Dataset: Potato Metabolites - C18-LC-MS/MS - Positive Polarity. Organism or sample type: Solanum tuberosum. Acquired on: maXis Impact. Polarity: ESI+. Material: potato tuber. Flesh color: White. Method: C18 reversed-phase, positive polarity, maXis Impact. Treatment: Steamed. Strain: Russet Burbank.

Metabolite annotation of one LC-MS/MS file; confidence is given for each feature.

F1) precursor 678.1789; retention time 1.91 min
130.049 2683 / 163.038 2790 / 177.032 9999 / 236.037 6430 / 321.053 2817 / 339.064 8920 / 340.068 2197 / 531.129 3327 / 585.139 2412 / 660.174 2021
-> No annotation.

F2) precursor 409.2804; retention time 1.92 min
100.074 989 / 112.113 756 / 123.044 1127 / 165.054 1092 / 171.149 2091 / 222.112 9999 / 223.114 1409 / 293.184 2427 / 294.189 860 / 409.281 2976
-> Likely formula C21H36N4O4 ([M+H]+, ion C21H37N4O4+). Class: Phenols. (p = 0.93).
Assigned peaks: 123.044 C7H7O2+; 165.054 C9H9O3+; 171.149 C9H19N2O+; 222.112 C12H16NO3+ (C9H21N3O lost); 293.184 C16H25N2O3+ (C5H12N2O lost); 409.281 C21H37N4O4+ (precursor)
Possible structures for C21H36N4O4 [M+H]+ (probability): CC(=O)NCCCNCCCCNCCCNC(=O)CCc1ccc(O)c(O)c1 (in silico) 0.20; CC(=O)NCCCNCCCCN(CCCN)C(=O)CCc1ccc(O)c(O)c1 (in silico) 0.03; none of these 0.77

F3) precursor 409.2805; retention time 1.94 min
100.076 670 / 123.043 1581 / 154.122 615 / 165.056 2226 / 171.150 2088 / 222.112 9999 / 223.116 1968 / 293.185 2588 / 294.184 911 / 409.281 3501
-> Likely formula C21H36N4O4 ([M+H]+, ion C21H37N4O4+). Class: Phenols. (p = 0.93).
Assigned peaks: 100.076 C5H10NO+; 123.043 C5H5N3O+•; 222.112 C12H16NO3+ (C9H21N3O lost); 293.185 C16H25N2O3+ (C5H12N2O lost); 409.281 C21H37N4O4+ (precursor)
Possible structures for C21H36N4O4 [M+H]+ (probability): CC(=O)NCCCNCCCCNCCCNC(=O)CCc1ccc(O)c(O)c1 (in silico) 0.20; CC(=O)NCCCNCCCCN(CCCN)C(=O)CCc1ccc(O)c(O)c1 (in silico) 0.03; none of these 0.77

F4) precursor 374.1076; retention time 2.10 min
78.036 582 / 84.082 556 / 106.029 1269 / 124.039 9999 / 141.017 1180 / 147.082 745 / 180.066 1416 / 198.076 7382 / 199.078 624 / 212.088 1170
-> Likely formula C15H19NO10 ([M+H]+, ion C15H20NO10+). Class: Organooxygen compounds. (p = 0.92).
Assigned peaks: 106.029 C6H4NO+; 124.039 C6H6NO2+; 141.017 C6H5O4+; 180.066 C9H10NO3+ (C6H10O7 lost); 198.076 C9H12NO4+ (C6H8O6 lost)
Possible structures for C15H19NO10 [M+H]+ (probability): O=C(OCC(O)COC1OC(C(=O)O)C(O)C(O)C1O)c1cccnc1 (in silico) 0.15; O=C(OCC(CO)OC1OC(C(=O)O)C(O)C(O)C1O)c1cccnc1 (in silico) 0.06; none of these 0.79

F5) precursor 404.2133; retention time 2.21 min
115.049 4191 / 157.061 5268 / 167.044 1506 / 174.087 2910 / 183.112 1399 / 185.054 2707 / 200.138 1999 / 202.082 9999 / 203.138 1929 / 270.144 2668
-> Likely formula C16H29N5O7 ([M+H]+, ion C16H30N5O7+). (p = 0.97).
Assigned peaks: 115.049 C4H7N2O2+; 157.061 C6H9N2O3+; 167.044 C5H5N5O2+•; 174.087 C6H12N3O3+; 183.112 C9H15N2O2+; 202.082 C7H12N3O4+; 203.138 C9H19N2O3+; 270.144 C12H20N3O4+ (C4H10N2O3 lost)
Possible structures for C16H29N5O7 [M+H]+ (probability): CC(C)CC(NC(=O)C(CC(N)=O)NC(=O)C(N)CO)C(=O)NC(C)C(=O)O (in silico) 0.12; CCC(C)C(NC(=O)C(CC(N)=O)NC(=O)C(N)CO)C(=O)NC(C)C(=O)O (in silico) 0.04; none of these 0.84

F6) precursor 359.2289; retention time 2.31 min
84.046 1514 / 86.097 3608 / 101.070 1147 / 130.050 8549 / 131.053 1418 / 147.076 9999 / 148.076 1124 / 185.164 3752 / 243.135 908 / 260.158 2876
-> Likely formula C16H30N4O5 ([M+H]+, ion C16H31N4O5+). Class: Polypeptides. (p = 0.96).
Assigned peaks: 86.097 C5H12N+; 130.050 C5H8NO3+; 147.076 C5H11N2O3+; 148.076 C9H10NO+; 185.164 C10H21N2O+ (C6H10N2O4 lost)
Possible structures for C16H30N4O5 [M+H]+ (probability): Val-Leu-Gln, CC(C)CC(NC(=O)C(N)C(C)C)C(=O)NC(CCC(N)=O)C(=O)O 0.30; Val-Ile-Gln, CCC(C)C(NC(=O)C(N)C(C)C)C(=O)NC(CCC(N)=O)C(=O)O 0.11; none of these 0.59

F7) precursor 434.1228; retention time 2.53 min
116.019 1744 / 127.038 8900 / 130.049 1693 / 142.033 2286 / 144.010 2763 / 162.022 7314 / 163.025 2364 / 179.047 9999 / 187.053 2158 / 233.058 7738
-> Likely formula C16H23N3O9S ([M+H]+, ion C16H24N3O9S+). Class: Carboxylic acids and derivatives. (p = 0.93).
Assigned peaks: 127.038 C6H7O3+; 162.022 C5H8NO3S+; 187.053 C7H11N2O2S+

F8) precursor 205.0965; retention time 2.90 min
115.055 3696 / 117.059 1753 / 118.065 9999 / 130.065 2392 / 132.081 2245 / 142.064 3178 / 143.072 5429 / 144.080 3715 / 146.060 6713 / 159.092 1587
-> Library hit: Tryptophan; C11H12N2O2; [M+H]+; NC(Cc1c[nH]c2ccccc12)C(=O)O. Belongs to Organoheterocyclic compounds / Indoles and derivatives.
Assigned peaks: 115.055 C9H7+ (C2H6N2O2 lost); 118.065 C8H8N+ (C3H5NO2 lost); 130.065 C9H8N+ indolylmethyl (quinolinium); 132.081 C9H10N+ (C2H3NO2 lost); 142.064 C10H8N+ (CH5NO2 lost); 143.072 C10H9N+•; 144.080 C10H10N+ (CH3NO2 lost); 146.060 C9H8NO+ (C2H5NO lost); 159.092 C10H11N2+ tryptophan immonium

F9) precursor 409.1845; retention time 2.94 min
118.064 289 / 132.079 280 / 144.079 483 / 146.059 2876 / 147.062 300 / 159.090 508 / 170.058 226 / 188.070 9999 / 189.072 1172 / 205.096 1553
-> Composition C22H25N4O4+; not identified further. Class: Indoles and derivatives. (p = 0.99).
Assigned peaks: 146.059 C7H6N4+•; 188.070 C11H10NO2+; 205.096 C11H13N2O2+
Possible structures for C11H12N2O2 [2M+H]+ (probability): Tryptophan, NC(Cc1c[nH]c2ccccc12)C(=O)O 0.30; none of these 0.70

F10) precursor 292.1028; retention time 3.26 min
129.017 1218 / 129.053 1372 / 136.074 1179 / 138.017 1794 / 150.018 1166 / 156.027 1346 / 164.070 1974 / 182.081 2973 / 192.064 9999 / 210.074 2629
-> Likely formula C11H17NO8 ([M+H]+, ion C11H18NO8+). Class: Carboxylic acids and derivatives. (p = 0.93).
Assigned peaks: 129.017 C5H5O4+ (C6H13NO4 lost); 150.018 C7H4NO3+ (C4H14O5 lost); 164.070 C9H10NO2+ (C2H8O6 lost); 182.081 C9H12NO3+ (C2H6O5 lost); 192.064 C10H10NO3+ (CH8O5 lost)
Possible structures for C11H17NO8 [M+H]+ (probability): CC(C)C(NC(=O)CC(O)(CC(=O)O)C(=O)O)C(=O)O (in silico) 0.10; CC(C)C(NC(=O)C(O)(CC(=O)O)CC(=O)O)C(=O)O (in silico) 0.08; none of these 0.82

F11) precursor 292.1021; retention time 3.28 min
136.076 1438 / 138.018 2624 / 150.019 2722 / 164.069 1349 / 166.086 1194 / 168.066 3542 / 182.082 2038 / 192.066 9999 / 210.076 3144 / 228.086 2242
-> Composition C11H18NO8+; not identified further. Class: Carboxylic acids and derivatives. (p = 1.00).
Assigned peaks: 136.076 C8H10NO+ (C3H8O7 lost); 138.018 C6H4NO3+ (C5H14O5 lost); 150.019 C7H4NO3+ (C4H14O5 lost); 166.086 C9H12NO2+ (C2H6O6 lost); 168.066 C8H10NO3+ (C3H8O5 lost); 182.082 C9H12NO3+ (C2H6O5 lost); 192.066 C10H10NO3+ (CH8O5 lost); 210.076 C10H12NO4+ (CH6O4 lost); 228.086 C10H14NO5+ (CH2O2 + H2O lost)

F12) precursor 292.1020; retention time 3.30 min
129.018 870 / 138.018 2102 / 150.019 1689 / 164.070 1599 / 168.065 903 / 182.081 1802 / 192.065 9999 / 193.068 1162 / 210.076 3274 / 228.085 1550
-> Composition C11H18NO8+; not identified further. (p = 1.00).
Assigned peaks: 129.018 C5H5O4+ (C6H13NO4 lost); 138.018 C6H4NO3+ (C5H14O5 lost); 150.019 C7H4NO3+ (C4H14O5 lost); 164.070 C9H10NO2+ (C2H8O6 lost); 168.065 C8H10NO3+ (C3H8O5 lost); 182.081 C9H12NO3+ (C2H6O5 lost); 192.065 C10H10NO3+ (CH8O5 lost); 210.076 C10H12NO4+ (CH6O4 lost); 228.085 C10H14NO5+ (CH2O2 + H2O lost)

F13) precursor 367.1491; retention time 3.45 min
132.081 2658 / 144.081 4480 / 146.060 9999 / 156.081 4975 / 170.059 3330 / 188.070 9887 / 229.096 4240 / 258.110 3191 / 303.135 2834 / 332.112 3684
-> [M+H]+ of C17H22N2O7. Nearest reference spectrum 1-beta-D-Glucopyranosyl-L-tryptophan, NC(Cc1cn(C2OC(CO)C(O)C(O)C2O)c2ccccc12)C(=O)O; the fit is partial, so an isomer is as likely.
Assigned peaks: 132.081 C9H10N+; 144.081 C10H10N+; 146.060 C9H8NO+; 156.081 C11H10N+; 170.059 C11H8NO+ (C6H15NO6 lost); 188.070 C11H10NO2+ (C6H13NO5 lost); 229.096 C13H13N2O2+ (C4H10O5 lost); 258.110 C12H18O6+•; 303.135 C16H19N2O4+ (CH2O2 + H2O lost); 332.112 C17H18NO6+ (H2O + NH3 lost)

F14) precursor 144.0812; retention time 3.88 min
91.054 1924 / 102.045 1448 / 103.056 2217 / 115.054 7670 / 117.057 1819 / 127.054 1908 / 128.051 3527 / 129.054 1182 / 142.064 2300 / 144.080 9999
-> Composition C10H10N+; not identified further. Class: Indoles and derivatives. (p = 1.00).
Assigned peaks: 91.054 C7H7+ (C3H3N lost); 115.054 C9H7+ (CH3N lost); 127.054 C10H7+ (NH3 lost); 144.080 C10H10N+ (precursor)

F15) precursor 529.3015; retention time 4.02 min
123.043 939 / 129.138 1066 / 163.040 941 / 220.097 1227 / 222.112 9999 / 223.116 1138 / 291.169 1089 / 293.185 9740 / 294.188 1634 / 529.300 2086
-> Likely formula C28H40N4O6 ([M+H]+, ion C28H41N4O6+). (p = 0.96).
Assigned peaks: 129.138 C7H17N2+; 220.097 C12H14NO3+; 222.112 C12H16NO3+; 291.169 C16H23N2O3+; 293.185 C16H25N2O3+; 529.300 C28H41N4O6+ (precursor)

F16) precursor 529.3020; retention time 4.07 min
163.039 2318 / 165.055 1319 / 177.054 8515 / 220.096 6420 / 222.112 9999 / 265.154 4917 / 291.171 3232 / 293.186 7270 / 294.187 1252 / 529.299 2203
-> Likely formula C28H40N4O6 ([M+H]+, ion C28H41N4O6+). (p = 0.98).
Assigned peaks: 163.039 C9H7O3+; 165.055 C9H9O3+; 177.054 C10H9O3+; 220.096 C12H14NO3+; 222.112 C12H16NO3+; 265.154 C14H21N2O3+; 291.171 C16H23N2O3+; 293.186 C16H25N2O3+; 529.299 C28H41N4O6+ (precursor)
Possible structures for C28H40N4O6 [M+H]+ (probability): O=C(C=Cc1ccc(O)c(O)c1)NCCCNCCCCNCCCNC(=O)CCc1ccc(O)c(O)c1 (in silico) 0.18; none of these 0.82

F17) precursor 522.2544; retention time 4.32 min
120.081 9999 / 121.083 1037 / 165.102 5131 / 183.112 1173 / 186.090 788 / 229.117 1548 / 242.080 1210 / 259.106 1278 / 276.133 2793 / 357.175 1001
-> Likely formula C24H35N5O8 ([M+H]+, ion C24H36N5O8+). (p = 1.00).
Assigned peaks: 120.081 C8H10N+; 165.102 C9H13N2O+; 183.112 C9H15N2O2+; 186.090 C12H12NO+; 229.117 C10H17N2O4+; 242.080 C14H12NO3+; 276.133 C14H18N3O3+; 357.175 C15H25N4O6+ (C9H11NO2 lost)
Possible structures for C24H35N5O8 [M+H]+ (probability): CC(C)C(NC(=O)C(CCC(=O)O)NC(=O)C(CCC(N)=O)NC(=O)C(N)Cc1ccccc1)C(=O)O (in silico) 0.21; none of these 0.79

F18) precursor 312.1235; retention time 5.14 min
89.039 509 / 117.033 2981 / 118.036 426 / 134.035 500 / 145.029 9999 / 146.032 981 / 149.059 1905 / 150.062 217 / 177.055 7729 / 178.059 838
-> Composition C18H18NO4+; not identified further. (p = 1.00).
Assigned peaks: 89.039 C7H5+; 117.033 C8H5O+ (C10H13NO3 lost); 145.029 C9H5O2+ (C9H13NO2 lost); 149.059 C9H9O2+ (C9H9NO2 lost); 177.055 C10H9O3+ (C8H9NO lost)

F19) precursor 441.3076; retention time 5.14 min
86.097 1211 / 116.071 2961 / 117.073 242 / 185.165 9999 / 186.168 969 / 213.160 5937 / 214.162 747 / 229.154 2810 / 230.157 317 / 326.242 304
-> Likely formula C22H40N4O5 ([M+H]+, ion C22H41N4O5+). (p = 1.00).
Assigned peaks: 86.097 C5H12N+; 116.071 C5H10NO2+; 185.165 C10H21N2O+; 213.160 C11H21N2O2+; 229.154 C11H21N2O3+

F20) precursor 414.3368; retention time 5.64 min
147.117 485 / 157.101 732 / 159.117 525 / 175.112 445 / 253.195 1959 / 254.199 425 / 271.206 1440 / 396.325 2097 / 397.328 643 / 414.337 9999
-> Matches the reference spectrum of Solasodine. Formula C27H43NO2, ion [M+H]+, structure C1CC2C(CC=C3CC(O)CCC32C)C2CC3OC4(CCC(C)CN4)C(C)C3C12C. Class: Lipids and lipid-like molecules > Steroids and steroid derivatives.
Assigned peaks: 147.117 C11H15+; 157.101 C12H13+; 159.117 C12H15+; 175.112 C12H15O+; 253.195 C19H25+ (C8H19NO2 lost); 271.206 C19H27O+ (C8H17NO lost); 396.325 C27H42NO+ (H2O lost); 414.337 C27H44NO2+ (precursor)

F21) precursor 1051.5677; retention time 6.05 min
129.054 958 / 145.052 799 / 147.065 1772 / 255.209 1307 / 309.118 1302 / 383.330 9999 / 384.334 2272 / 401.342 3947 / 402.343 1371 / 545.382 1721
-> Composition C51H87O22+; not identified further. Class: Steroids and steroid derivatives. (p = 0.99).
Assigned peaks: 129.054 C6H9O3+; 147.065 C6H11O4+; 309.118 C12H21O9+; 383.330 C27H43O+; 401.342 C27H45O2+

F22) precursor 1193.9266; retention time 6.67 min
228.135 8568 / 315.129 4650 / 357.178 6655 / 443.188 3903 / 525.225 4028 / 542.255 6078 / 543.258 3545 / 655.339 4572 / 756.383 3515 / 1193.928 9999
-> No confident match or formula.

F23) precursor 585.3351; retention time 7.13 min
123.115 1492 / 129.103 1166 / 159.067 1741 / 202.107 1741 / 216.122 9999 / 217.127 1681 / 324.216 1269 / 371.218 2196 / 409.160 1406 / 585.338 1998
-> No confident match or formula.

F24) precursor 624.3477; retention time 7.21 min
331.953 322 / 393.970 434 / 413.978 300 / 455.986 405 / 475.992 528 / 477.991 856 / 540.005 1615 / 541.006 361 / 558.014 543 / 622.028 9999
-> Unassigned.

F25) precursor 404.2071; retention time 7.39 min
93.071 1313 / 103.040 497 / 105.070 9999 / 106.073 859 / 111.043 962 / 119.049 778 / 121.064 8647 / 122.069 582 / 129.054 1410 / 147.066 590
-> Likely formula C22H26O6 ([M+NH4]+, ion C22H30NO6+). (p = 0.94).
Assigned peaks: 93.071 C7H9+; 105.070 C8H9+; 111.043 C6H7O2+; 119.049 C8H7O+; 121.064 C8H9O+; 129.054 C6H9O3+; 147.066 C6H11O4+
Possible structures for C22H26O6 [M+NH4]+ (probability): Cc1ccc(C2OC3COC(c4ccc(C)cc4)OC3C(C(O)CO)O2)cc1 0.47; Cc1ccc(C2OCC(C(O)C(O)C3COC(c4ccc(C)cc4)O3)O2)cc1 0.09; Cc1ccccc1C1OC2COC(c3ccccc3C)OC2C(C(O)CO)O1 0.04; Cc1ccc(C2OCC(C3OC(c4ccc(C)cc4)OC3C(O)CO)O2)cc1 0.03; none of these 0.37

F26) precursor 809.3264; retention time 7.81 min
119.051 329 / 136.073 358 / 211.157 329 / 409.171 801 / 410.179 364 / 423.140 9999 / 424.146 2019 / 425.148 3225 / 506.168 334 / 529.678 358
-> Not annotated.

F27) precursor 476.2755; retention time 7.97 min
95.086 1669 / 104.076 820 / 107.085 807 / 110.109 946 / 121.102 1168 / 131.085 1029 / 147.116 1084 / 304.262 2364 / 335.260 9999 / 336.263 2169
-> LPE 18:3, C23H42NO7P, [M+H]+; lysophosphatidylethanolamine by its class-specific fragments. Double-bond position and branching are not determined.
Assigned peaks: 107.085 C8H11+; 121.102 C9H13+; 131.085 C10H11+; 304.262 C20H34NO+ (C3H9O6P lost); 335.260 C21H35O3+ (C2H8NO4P lost)

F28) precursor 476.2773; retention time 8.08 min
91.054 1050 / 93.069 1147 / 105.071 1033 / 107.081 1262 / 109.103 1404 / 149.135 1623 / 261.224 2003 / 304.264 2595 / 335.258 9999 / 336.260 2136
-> [M+H]+ of LPE 18:3, C23H42NO7P (rule-based lipid annotation).
Assigned peaks: 91.054 C7H7+; 93.069 C7H9+; 304.264 C20H34NO+ (C3H9O6P lost); 335.258 C21H35O3+ (C2H8NO4P lost)

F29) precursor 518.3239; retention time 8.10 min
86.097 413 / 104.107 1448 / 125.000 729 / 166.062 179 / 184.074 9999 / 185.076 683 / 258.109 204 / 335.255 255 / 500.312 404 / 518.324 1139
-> LPC 18:3, C26H48NO7P, [M+H]+; lysophosphatidylcholine by its class-specific fragments.
Assigned peaks: 86.097 C5H12N+; 104.107 C5H14NO+; 125.000 C2H6O4P+; 184.074 C5H15NO4P+; 500.312 C26H47NO6P+ (H2O lost); 518.324 C26H49NO7P+ (precursor)

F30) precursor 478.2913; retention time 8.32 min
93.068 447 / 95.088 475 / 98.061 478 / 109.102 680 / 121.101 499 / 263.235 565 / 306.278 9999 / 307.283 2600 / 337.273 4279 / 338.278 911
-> [M+H]+ of LPE 18:2, C23H44NO7P (rule-based lipid annotation). Double-bond position and branching are not determined.
Assigned peaks: 109.102 C8H13+; 121.101 C9H13+; 263.235 C18H31O+; 306.278 C20H36NO+ (C3H9O6P lost); 337.273 C21H37O3+ (C2H8NO4P lost)
